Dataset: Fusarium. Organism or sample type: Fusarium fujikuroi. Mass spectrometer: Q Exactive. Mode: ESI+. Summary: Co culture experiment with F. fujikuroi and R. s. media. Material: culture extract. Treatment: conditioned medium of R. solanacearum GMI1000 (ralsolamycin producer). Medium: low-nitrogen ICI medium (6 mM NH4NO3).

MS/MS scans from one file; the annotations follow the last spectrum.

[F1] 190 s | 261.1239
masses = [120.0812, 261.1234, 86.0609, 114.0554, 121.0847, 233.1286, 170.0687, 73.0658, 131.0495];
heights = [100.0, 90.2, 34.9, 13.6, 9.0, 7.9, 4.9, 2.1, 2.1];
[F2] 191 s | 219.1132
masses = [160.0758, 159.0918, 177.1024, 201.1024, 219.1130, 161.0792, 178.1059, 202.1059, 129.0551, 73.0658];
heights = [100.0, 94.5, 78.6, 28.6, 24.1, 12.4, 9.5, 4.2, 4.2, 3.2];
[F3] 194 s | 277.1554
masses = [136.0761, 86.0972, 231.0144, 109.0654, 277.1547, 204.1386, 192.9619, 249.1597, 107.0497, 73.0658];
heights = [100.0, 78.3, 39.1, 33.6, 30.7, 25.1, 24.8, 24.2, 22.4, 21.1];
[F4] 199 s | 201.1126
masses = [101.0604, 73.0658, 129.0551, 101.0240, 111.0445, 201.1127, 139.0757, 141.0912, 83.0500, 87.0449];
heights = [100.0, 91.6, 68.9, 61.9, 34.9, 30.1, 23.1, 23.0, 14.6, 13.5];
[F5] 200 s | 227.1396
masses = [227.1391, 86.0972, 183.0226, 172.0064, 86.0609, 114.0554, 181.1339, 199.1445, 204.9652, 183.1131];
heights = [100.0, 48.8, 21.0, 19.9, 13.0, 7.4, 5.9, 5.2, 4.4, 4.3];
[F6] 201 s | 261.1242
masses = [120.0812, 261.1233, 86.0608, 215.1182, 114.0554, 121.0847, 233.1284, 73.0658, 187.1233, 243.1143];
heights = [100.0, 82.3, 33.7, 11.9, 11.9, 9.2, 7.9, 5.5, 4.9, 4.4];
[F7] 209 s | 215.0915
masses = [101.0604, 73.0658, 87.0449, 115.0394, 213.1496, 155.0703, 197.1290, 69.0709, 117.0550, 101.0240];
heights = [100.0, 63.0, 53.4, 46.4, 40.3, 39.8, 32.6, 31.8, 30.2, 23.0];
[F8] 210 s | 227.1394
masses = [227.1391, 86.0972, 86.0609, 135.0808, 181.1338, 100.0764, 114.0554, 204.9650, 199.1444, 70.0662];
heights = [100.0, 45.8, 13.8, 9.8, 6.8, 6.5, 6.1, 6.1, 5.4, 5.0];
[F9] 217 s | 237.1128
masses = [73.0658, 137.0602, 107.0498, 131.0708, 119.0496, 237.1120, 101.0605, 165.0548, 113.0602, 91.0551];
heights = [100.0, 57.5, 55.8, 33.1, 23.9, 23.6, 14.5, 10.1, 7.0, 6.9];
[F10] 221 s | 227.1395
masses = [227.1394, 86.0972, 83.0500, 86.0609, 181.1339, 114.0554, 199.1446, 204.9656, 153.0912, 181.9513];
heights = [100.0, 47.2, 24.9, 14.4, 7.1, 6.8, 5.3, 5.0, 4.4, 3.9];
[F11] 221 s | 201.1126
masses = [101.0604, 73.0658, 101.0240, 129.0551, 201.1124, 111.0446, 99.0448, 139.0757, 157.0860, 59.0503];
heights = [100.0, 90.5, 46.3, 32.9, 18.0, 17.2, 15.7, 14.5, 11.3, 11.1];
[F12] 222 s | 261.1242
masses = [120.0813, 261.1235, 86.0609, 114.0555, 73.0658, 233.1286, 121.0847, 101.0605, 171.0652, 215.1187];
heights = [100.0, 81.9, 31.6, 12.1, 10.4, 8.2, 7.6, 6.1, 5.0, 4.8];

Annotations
F1 (261.1239): Tentative: cyclo(Phe-4-Hyp) (C14H16N2O3, [M+H]+), O=C1NC(Cc2ccccc2)C(=O)N2CC(O)CC12, or a close isomer. The spectrum does not separate it from cyclo(-L-Phe-D-6-Hyp) (O=C1C(Cc2ccccc2)NC(=O)C2(O)CCCN12). Class: Organic acids and derivatives / Carboxylic acids and derivatives.
Annotated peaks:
  m/z 261.1234 precursor
  m/z 233.1286 C13H17N2O2+
  m/z 131.0495 C9H7O+
  m/z 120.0812 C8H10N+
  m/z 114.0554 C5H8NO2+
F2 (219.1132): Ion C12H15N2O2+, likely [M+H]+ of C12H14N2O2; structure open.
Annotated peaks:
  m/z 219.1130 precursor
  m/z 201.1024 C12H13N2O+
  m/z 177.1024 C10H13N2O+
  m/z 160.0758 C10H10NO+
  m/z 159.0918 C10H11N2+
F3 (277.1554): Ion C15H21N2O3+, likely [M+H]+ of C15H20N2O3; structure open. Class: Carboxylic acids and derivatives.
Annotated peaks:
  m/z 277.1547 precursor
  m/z 249.1597 C14H21N2O2+
  m/z 204.1386 C13H18NO+
  m/z 136.0761 C8H10NO+
  m/z 109.0654 C7H9O+
  m/z 107.0497 C7H7O+
  m/z 86.0972 C5H12N+
  m/z 73.0658 C4H9O+
F4 (201.1126): The ion is C10H17O4+.
Annotated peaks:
  m/z 201.1127 precursor
  m/z 141.0912 C8H13O2+
  m/z 139.0757 C8H11O2+
  m/z 129.0551 C6H9O3+
  m/z 111.0445 C6H7O2+
  m/z 101.0604 C5H9O2+
  m/z 101.0240 C4H5O3+
  m/z 87.0449 C4H7O2+
  m/z 83.0500 C5H7O+
  m/z 73.0658 C4H9O+
F5 (227.1396): Ion C11H19N2O3+, likely [M+H]+ of C11H18N2O3; structure open. Class: Carboxylic acids and derivatives.
Annotated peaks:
  m/z 227.1391 precursor
  m/z 199.1445 C10H19N2O2+
  m/z 183.1131 C9H15N2O2+
  m/z 181.1339 C10H17N2O+
  m/z 114.0554 C5H8NO2+
  m/z 86.0972 C5H12N+
  m/z 86.0609 C4H8NO+
F6 (261.1242): The ion is C14H17N2O3+. Class: Carboxylic acids and derivatives.
Annotated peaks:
  m/z 261.1233 precursor
  m/z 243.1143 C14H15N2O2+
  m/z 233.1284 C13H17N2O2+
  m/z 215.1182 C13H15N2O+
  m/z 187.1233 C12H15N2+
  m/z 120.0812 C8H10N+
  m/z 114.0554 C5H8NO2+
  m/z 86.0608 C4H8NO+
  m/z 73.0658 C4H9O+
F7 (215.0915): Formula only (level 4): C10H14O5, [M+H]+.
Annotated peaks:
  m/z 155.0703 C8H11O3+
  m/z 117.0550 C5H9O3+
  m/z 115.0394 C5H7O3+
  m/z 101.0604 C5H9O2+
  m/z 101.0240 C4H5O3+
  m/z 87.0449 C4H7O2+
  m/z 73.0658 C4H9O+
  m/z 69.0709 C5H9+
F8 (227.1394): The ion is C11H19N2O3+. Class: Carboxylic acids and derivatives.
Annotated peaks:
  m/z 227.1391 precursor
  m/z 199.1444 C10H19N2O2+
  m/z 181.1338 C10H17N2O+
  m/z 114.0554 C5H8NO2+
  m/z 100.0764 C5H10NO+
  m/z 86.0972 C5H12N+
  m/z 86.0609 C4H8NO+
  m/z 70.0662 C4H8N+
F9 (237.1128): Ion C13H17O4+, likely [M+H]+ of C13H16O4; structure open.
Annotated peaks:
  m/z 237.1120 precursor
  m/z 165.0548 C9H9O3+
  m/z 137.0602 C8H9O2+
  m/z 131.0708 C6H11O3+
  m/z 119.0496 C8H7O+
  m/z 113.0602 C6H9O2+
  m/z 107.0498 C7H7O+
  m/z 101.0605 C5H9O2+
  m/z 91.0551 C7H7+
  m/z 73.0658 C4H9O+
F10 (227.1395): Ion C11H19N2O3+, likely [M+H]+ of C11H18N2O3; structure open. Class: Carboxylic acids and derivatives.
Annotated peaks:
  m/z 227.1394 precursor
  m/z 199.1446 C10H19N2O2+
  m/z 181.1339 C10H17N2O+
  m/z 153.0912 C9H13O2+
  m/z 114.0554 C5H8NO2+
  m/z 86.0972 C5H12N+
  m/z 86.0609 C4H8NO+
  m/z 83.0500 C5H7O+
F11 (201.1126): The ion is C10H17O4+.
Annotated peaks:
  m/z 201.1124 precursor
  m/z 157.0860 C8H13O3+
  m/z 139.0757 C8H11O2+
  m/z 129.0551 C6H9O3+
  m/z 111.0446 C6H7O2+
  m/z 101.0604 C5H9O2+
  m/z 101.0240 C4H5O3+
  m/z 99.0448 C5H7O2+
  m/z 73.0658 C4H9O+
  m/z 59.0503 C3H7O+
F12 (261.1242): The ion is C14H17N2O3+. Class: Carboxylic acids and derivatives.
Annotated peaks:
  m/z 261.1235 precursor
  m/z 233.1286 C13H17N2O2+
  m/z 215.1187 C13H15N2O+
  m/z 120.0813 C8H10N+
  m/z 114.0555 C5H8NO2+
  m/z 101.0605 C5H9O2+
  m/z 86.0609 C4H8NO+
  m/z 73.0658 C4H9O+
